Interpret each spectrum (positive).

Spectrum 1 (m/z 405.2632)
405.2634;1.000 [C24H37O5+ precursor]|159.1175;0.213 [C12H15+]|95.0856;0.183 [C7H11+]|81.0700;0.177 [C6H9+]|173.0967;0.172 [C12H13O+]|351.2316;0.100 [C24H31O2+ (3 H2O lost)]|107.0856;0.099 [C8H11+]|135.1169;0.090 [C10H15+]|145.1008;0.080 [C11H13+]|175.1120;0.073 [C12H15O+]
Annotation: Ion C24H37O5+, likely [M+H]+ of C24H36O5; structure open. Likely class: Steroids and steroid derivatives. Observed at 314 s.
Chance of each structure for C24H36O5 [M+H]+: 2beta,3beta-Dihydroxy-6-oxo-5alpha-chol-7-en-24-oic acid, CC(CCC(=O)O)C1CCC2C3=CC(=O)C4CC(O)C(O)CC4(C)C3CCC21C: 0.38; CC(CCC(=O)O)C1CCC2C3C(=O)CC4=CC(O)CC(O)C4(C)C3CCC12C: 0.09; 6,7-diketolithocholic acid, CC(CCC(=O)O)C1CCC2C3C(=O)C(=O)C4CC(O)CCC4(C)C3CCC12C: 0.07; none of these: 0.46

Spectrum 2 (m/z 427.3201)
427.3198;1.000 [C28H43O3+ precursor]|123.0803;0.737 [C8H11O+]|161.1325;0.664 [C12H17+]|95.0855;0.638 [C7H11+]|173.1325;0.541 [C13H17+]|159.1171;0.525 [C12H15+]|177.1272;0.494 [C12H17O+]|133.1006;0.481 [C10H13+]|367.2989;0.470 [C26H39O+ (C2H4O2 lost)]|409.3091;0.443 [C28H41O2+ (H2O lost)]
Annotation: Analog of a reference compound (COC(=O)C1(C)CCC2(C)CCC3(C)C(=C2C1)CC(=O)C1C2(C)CCC(=O)C(C)(C)C2CCC13C); mass difference -56.0262, -C3H4O. Formula C28H42O3, [M+H]+. The formula is firmer than the structure. Observed at 302 s.

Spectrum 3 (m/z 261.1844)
261.1843;1.000 [C17H25O2+ precursor]|119.0855;0.478 [C9H11+]|161.1323;0.439 [C12H17+]|147.1166;0.410 [C11H15+]|201.1635;0.372 [C15H21+ (C2H4O2 lost)]|105.0699;0.306 [C8H9+]|133.1011;0.303 [C10H13+]|95.0855;0.262 [C7H11+]|101.0595;0.240|243.1742;0.219 [C17H23O+ (H2O lost)]
Annotation: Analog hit: Walleminone | C=C1CC(O)C(O)C(C)C(=O)CC2C1CC2(C)C | [M+H-H2O]+ | delta +26.0157 | +C2H2. Ion formula C17H25O2+. Probably C2H2 more (two carbons and a double bond); the site is not known. Treat the relationship as a lead only. Observed at 306 s.

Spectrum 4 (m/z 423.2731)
405.2628;1.000 [C24H37O5+ (H2O lost)]|95.0855;0.379 [C7H11+]|145.1008;0.375 [C11H13+]|93.0698;0.345 [C7H9+]|119.0854;0.274 [C9H11+]|147.1168;0.273 [C11H15+]|121.1011;0.271 [C9H13+]|109.1011;0.266 [C8H13+]|341.2493;0.253|323.2376;0.222 [C23H31O+]
Annotation: The ion is C24H39O6+. Observed at 292 s.

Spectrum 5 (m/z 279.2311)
95.0855;1.000 [C7H11+]|81.0700;0.988 [C6H9+]|279.2339;0.975 [C18H31O2+ precursor]|67.0546;0.682 [C5H7+]|109.1011;0.582 [C8H13+]|135.1167;0.294 [C10H15+]|206.1136;0.276|121.1010;0.259 [C9H13+]|93.0698;0.254 [C7H9+]|107.0853;0.240 [C8H11+]
Annotation: FA 18:3, C18H30O2, [M+H]+ (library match). (fatty acid). Observed at 319 s.

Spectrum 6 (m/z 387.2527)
387.2531;1.000 [C24H35O4+ precursor]|369.2410;0.572 [C24H33O3+ (H2O lost)]|351.2321;0.304 [C24H31O2+ (2 H2O lost)]|341.2469;0.254|175.1121;0.215 [C12H15O+]|147.1172;0.214 [C11H15+]|107.0857;0.194 [C8H11+]|145.1014;0.193 [C11H13+]|121.1014;0.168 [C9H13+]|81.0703;0.161 [C6H9+]
Annotation: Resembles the [M+H-2H2O]+ spectrum of Muricholic acid (CC(CCC(=O)O)C1CCC2C3C(O)C(O)C4CC(O)CCC4(C)C3CCC12C, m/z 373.2737); the precursor differs by +O -H2. That gives C24H35O4+. The link is tentative. Observed at 290 s.

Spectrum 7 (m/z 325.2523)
325.2513;1.000 [C23H33O+ precursor]|307.2413;0.398 [C23H31+ (H2O lost)]|291.1535;0.291|147.1166;0.242 [C11H15+]|109.1012;0.186 [C8H13+]|303.1634;0.180|161.1326;0.170 [C12H17+]|135.1167;0.118 [C10H15+]|81.0699;0.108 [C6H9+]|159.1166;0.100 [C12H15+]
Annotation: The ion is C23H33O+. Likely class: Steroids and steroid derivatives. Observed at 294 s.
Chance of each structure: CC12CCC(O)CC1=CCC1C2CCC2(C)C1CC1CCCC(=O)C12 as [M+H-H2O]+: 0.15; CC12CCC(O)CC1=CCC1C2CCC2(C)C1C1CC1C2(O)CCCO as [M+H-2H2O]+: 0.15; CC12CCC(O)CC1CCC1C2CCC23CC4CC4C(=O)C2CCC13 as [M+H-H2O]+: 0.05; C=C1C2OC2CC23CCC4C(CCC5CC(O)CCC54C)C2CCC13 as [M+H-H2O]+: 0.04; none of these: 0.61

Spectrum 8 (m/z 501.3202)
149.0960;1.000 [C10H13O+]|175.1476;0.730 [C13H19+]|187.1481;0.498 [C14H19+]|185.1328;0.400 [C14H17+]|199.1481;0.371 [C15H19+]|173.1324;0.370 [C13H17+]|455.3162;0.315 [C29H43O4+ (CH2O2 lost)]|119.0854;0.294 [C9H11+]|121.1009;0.277 [C9H13+]|55.0547;0.274 [C4H7+]
Annotation: The ion is C30H45O6+. Observed at 320 s.

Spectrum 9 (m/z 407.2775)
353.2474;1.000 [C24H33O2+ (3 H2O lost)]|95.0854;0.530 [C7H11+]|335.2368;0.446 [C24H31O+ (H8O4 lost)]|407.2815;0.421 [C24H39O5+ precursor]|93.0699;0.344 [C7H9+]|81.0699;0.332 [C6H9+]|343.2624;0.272 [C23H35O2+ (CH2O2 + H2O lost)]|107.0854;0.262 [C8H11+]|371.2565;0.223 [C24H35O3+ (2 H2O lost)]|105.0697;0.218 [C8H9+]
Annotation: Ion C24H39O5+, likely [M+H]+ of C24H38O5; structure open. Likely class: Steroids and steroid derivatives. Observed at 301 s.
Chance of each structure for C24H38O5 [M+H]+: CC(CCC(=O)O)C1CCC2C3C(=O)C(O)C4CC(O)CCC4(C)C3CCC12C: 0.14; 3alpha,12beta-Dihydroxy-11-oxo-5beta-cholan-24-oic Acid, CC(CCC(=O)O)C1CCC2C3CCC4CC(O)CCC4(C)C3C(=O)C(O)C12C: 0.06; 7-Ketodeoxycholic acid, CC(CCC(=O)O)C1CCC2C3C(=O)CC4CC(O)CCC4(C)C3CC(O)C12C: 0.04; CC(CCC(=O)O)C1CCC2C3CCC4CC(O)CCC4(C)C3CC(=O)OC12C: 0.04; none of these: 0.72

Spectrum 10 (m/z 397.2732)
159.1167;1.000 [C12H15+]|397.2725;0.508 [C26H37O3+ precursor]|173.1325;0.200 [C13H17+]|161.1324;0.172 [C12H17+]|131.0855;0.171 [C10H11+]|119.0855;0.114 [C9H11+]|107.0855;0.068 [C8H11+]|105.0699;0.061 [C8H9+]|147.1167;0.051 [C11H15+]|133.1014;0.051 [C10H13+]
Annotation: Best ion formula, uncertain: C26H37O3+. Observed at 288 s.

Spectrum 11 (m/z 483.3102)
159.1168;1.000 [C12H15+]|185.1320;0.631 [C14H17+]|95.0855;0.504 [C7H11+]|119.0855;0.452 [C9H11+]|161.1324;0.408 [C12H17+]|233.1536;0.395 [C15H21O2+]|175.1484;0.382 [C13H19+]|187.1479;0.356 [C14H19+]|173.1326;0.355 [C13H17+]|145.1013;0.352 [C11H13+]
Annotation: The ion is C30H43O5+. Observed at 321 s.

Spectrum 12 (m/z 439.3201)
439.3205;1.000 [C29H43O3+ precursor]|187.1481;0.865 [C14H19+]|95.0853;0.762 [C7H11+]|173.1325;0.713 [C13H17+]|201.1632;0.702 [C15H21+]|159.1163;0.686 [C12H15+]|119.0856;0.670 [C9H11+]|121.1015;0.595 [C9H13+]|175.1479;0.499 [C13H19+]|189.1635;0.481 [C14H21+]
Annotation: The ion is C29H43O3+. Observed at 298 s.

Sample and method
Species: Rattus
MS platform: Q Exactive
Preparation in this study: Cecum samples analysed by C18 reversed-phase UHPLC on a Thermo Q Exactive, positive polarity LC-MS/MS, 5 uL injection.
Material: cecum
Method: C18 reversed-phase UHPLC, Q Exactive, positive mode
Title: SEED - Rat Cecum
Repository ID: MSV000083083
